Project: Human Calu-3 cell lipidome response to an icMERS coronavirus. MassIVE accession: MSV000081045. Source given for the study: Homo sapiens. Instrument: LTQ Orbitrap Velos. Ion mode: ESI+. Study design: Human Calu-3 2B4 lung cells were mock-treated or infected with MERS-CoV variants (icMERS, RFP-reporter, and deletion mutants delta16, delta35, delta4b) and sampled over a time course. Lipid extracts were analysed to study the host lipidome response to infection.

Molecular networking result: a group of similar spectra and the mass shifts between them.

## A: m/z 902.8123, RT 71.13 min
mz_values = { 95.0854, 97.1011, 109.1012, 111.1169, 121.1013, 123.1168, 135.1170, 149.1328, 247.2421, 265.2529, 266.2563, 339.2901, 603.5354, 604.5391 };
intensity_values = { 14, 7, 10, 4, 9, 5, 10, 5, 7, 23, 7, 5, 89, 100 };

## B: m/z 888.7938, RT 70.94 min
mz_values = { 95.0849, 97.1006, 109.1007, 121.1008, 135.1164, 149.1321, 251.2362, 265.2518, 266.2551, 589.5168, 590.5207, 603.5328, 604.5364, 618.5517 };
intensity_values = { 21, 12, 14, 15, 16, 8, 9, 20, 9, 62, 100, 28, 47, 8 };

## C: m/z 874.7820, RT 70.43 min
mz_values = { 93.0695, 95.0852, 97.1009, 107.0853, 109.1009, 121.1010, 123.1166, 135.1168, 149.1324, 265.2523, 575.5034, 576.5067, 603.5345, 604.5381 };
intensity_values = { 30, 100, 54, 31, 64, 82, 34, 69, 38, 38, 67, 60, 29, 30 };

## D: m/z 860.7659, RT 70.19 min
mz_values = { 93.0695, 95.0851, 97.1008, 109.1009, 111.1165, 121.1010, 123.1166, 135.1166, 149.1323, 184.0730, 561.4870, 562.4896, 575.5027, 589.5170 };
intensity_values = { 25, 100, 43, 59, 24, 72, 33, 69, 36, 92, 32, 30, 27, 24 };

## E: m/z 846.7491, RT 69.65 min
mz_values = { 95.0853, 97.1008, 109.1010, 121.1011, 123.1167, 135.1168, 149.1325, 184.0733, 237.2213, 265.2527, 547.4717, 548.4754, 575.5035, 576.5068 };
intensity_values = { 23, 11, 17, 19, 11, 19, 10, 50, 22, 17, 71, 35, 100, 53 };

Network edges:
D vs E: delta m/z 14.0168, +CH2
C vs D: delta m/z 14.0162, +CH2
A vs C: delta m/z 28.0303, +C2H4
A vs B: delta m/z 14.0186, +CH2

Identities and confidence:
E: [M+NH4]+ of TG 50:3, C53H96O6 (rule-based lipid annotation). Only the total of carbons and double bonds is known.
D: triacylglycerol; TG 51:3; C54H98O6; [M+NH4]+.
C: triacylglycerol; TG 52:3; C55H100O6; [M+NH4]+.
A: triacylglycerol; TG 54:3; C57H104O6; [M+NH4]+.
B: Lipid: TG 53:3 (C56H102O6, [M+NH4]+).
